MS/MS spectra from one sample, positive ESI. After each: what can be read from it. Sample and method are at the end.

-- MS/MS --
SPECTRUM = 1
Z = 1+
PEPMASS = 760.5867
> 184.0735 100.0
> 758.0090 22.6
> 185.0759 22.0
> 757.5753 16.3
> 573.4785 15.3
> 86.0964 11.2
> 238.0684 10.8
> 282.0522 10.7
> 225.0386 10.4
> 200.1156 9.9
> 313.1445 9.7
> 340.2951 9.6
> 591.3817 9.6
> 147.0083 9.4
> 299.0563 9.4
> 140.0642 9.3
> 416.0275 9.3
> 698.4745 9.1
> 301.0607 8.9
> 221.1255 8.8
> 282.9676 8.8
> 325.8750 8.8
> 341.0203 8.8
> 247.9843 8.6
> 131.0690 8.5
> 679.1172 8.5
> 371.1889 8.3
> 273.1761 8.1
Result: Level 3: PC 34:1 | C42H82NO8P | [M+H]+. RT 11.0 min.
Fragment ions: 86.0964: C5H12N+; 184.0735: C5H15NO4P+; 313.1445: C19H21O4+

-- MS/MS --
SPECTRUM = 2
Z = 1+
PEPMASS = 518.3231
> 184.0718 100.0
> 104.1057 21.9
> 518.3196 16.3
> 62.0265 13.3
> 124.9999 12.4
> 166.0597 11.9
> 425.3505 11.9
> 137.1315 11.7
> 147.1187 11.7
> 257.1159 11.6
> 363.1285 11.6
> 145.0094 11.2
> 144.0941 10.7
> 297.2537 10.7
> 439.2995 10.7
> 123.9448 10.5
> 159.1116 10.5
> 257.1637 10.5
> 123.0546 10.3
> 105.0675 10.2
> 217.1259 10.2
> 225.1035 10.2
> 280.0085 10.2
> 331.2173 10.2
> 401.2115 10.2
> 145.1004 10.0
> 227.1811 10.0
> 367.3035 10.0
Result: [M+H]+ of LPC 18:3, C26H48NO7P (rule-based lipid annotation). RT 6.3 min.
Fragment ions: 124.9999: C2H6O4P+; 137.1315: C10H17+; 145.1004: C11H13+; 439.2995: C25H44O4P+; 518.3196: precursor

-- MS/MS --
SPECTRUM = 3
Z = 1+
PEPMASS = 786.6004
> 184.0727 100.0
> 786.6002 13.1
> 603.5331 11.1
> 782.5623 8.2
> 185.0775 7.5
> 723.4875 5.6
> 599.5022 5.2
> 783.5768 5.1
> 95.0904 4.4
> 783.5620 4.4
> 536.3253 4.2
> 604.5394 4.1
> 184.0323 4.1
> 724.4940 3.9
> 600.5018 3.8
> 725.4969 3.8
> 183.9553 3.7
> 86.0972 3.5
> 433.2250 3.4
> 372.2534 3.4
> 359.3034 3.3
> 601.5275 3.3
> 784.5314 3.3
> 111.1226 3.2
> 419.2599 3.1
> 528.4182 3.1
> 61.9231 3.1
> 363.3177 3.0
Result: Composition C44H85NO8P+; not identified further. Likely class: Glycerophospholipids. RT 9.1 min.
Fragment ions: 184.0727: C5H15NO4P+; 603.5331: C39H71O4+; 786.6002: precursor

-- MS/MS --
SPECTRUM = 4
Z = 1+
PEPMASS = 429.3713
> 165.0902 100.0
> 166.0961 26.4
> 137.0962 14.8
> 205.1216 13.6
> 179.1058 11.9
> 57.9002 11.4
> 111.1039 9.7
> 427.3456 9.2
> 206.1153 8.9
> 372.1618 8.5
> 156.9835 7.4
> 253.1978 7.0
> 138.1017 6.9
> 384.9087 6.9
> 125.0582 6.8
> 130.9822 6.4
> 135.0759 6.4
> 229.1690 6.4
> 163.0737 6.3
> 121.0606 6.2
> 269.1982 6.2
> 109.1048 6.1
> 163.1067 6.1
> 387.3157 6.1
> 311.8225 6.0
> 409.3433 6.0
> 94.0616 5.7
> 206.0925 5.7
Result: Composition C29H49O2+; not identified further. RT 9.6 min.
Fragment ions: 137.0962: C9H13O+; 165.0902: C10H13O2+; 179.1058: C11H15O2+; 205.1216: C13H17O2+

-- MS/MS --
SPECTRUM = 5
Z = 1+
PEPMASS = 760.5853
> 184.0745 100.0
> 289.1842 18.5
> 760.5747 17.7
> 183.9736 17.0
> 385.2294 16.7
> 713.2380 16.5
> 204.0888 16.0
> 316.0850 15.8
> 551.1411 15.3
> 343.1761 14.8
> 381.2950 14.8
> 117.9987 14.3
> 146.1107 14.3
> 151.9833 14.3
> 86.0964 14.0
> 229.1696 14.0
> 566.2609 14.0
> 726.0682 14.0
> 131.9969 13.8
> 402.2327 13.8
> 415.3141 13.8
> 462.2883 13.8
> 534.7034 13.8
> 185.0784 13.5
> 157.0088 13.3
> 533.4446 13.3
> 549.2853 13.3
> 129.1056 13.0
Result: Level 3: PC 34:1 | C42H82NO8P | [M+H]+. RT 6.2 min.
Fragment ions: 86.0964: C5H12N+; 184.0745: C5H15NO4P+; 289.1842: C21H23N+•; 533.4446: C33H59NO4+•

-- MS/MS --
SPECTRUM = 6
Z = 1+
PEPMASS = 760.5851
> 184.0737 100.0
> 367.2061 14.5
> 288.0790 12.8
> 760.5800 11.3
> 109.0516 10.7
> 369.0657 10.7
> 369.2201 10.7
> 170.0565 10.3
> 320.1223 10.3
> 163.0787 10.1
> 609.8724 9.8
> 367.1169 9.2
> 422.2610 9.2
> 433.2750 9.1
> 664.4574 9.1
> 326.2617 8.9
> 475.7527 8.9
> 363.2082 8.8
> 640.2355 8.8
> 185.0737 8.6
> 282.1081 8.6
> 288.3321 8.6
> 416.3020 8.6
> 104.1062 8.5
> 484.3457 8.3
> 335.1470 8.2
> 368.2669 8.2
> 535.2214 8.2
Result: Lipid: PC 34:1 (C42H82NO8P, [M+H]+). RT 6.3 min.
Fragment ions: 104.1062: C5H14NO+; 109.0516: C6H7NO+•; 170.0565: C8H10O4+•; 184.0737: C5H15NO4P+; 363.2082: C21H32O3P+; 760.5800: precursor

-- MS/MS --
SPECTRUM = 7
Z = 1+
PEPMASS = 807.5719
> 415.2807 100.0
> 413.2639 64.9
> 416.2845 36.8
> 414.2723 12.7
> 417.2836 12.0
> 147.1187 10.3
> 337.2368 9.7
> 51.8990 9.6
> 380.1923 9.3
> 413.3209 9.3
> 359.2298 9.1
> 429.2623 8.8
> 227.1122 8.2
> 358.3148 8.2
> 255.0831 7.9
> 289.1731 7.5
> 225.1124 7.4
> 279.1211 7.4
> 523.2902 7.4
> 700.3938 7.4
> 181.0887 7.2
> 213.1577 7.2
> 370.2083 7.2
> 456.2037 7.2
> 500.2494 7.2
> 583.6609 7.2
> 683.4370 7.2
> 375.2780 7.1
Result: Composition C48H80NaO8+; not identified further. RT 6.0 min.
Fragment ions: 225.1124: C12H17O4+; 227.1122: C8H19O7+; 255.0831: C10H16NaO6+; 413.2639: C24H38NaO4+; 413.3209: C31H41+; 414.2723: C24H39NaO4+•; 415.2807: C24H40NaO4+

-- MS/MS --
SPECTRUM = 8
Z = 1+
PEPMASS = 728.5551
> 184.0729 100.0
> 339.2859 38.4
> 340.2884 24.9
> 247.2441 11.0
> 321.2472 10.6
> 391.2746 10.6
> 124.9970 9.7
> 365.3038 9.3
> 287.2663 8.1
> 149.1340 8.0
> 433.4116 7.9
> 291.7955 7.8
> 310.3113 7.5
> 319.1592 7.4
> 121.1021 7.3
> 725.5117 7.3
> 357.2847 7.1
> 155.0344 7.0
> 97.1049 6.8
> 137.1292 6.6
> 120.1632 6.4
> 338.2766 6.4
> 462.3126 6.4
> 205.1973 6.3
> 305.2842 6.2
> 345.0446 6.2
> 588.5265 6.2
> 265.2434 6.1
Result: Formula only (level 4): ion C41H79NO7P+; adduct uncertain. RT 8.8 min.
Fragment ions: 121.1021: C9H13+; 155.0344: C7H7O4+; 184.0729: C5H15NO4P+; 305.2842: C21H37O+; 310.3113: C20H40NO+; 365.3038: C23H41O3+

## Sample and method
Organism: Mus musculus
Acquired on: maXis
Sample metadata: method: extraction ethanol-water (9:1); C18 positive ESI; sex: female; genotype: specific pathogen free; health: healthy; extract: ethanol-water (9:1)
Data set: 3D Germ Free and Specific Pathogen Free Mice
Tags: mouse
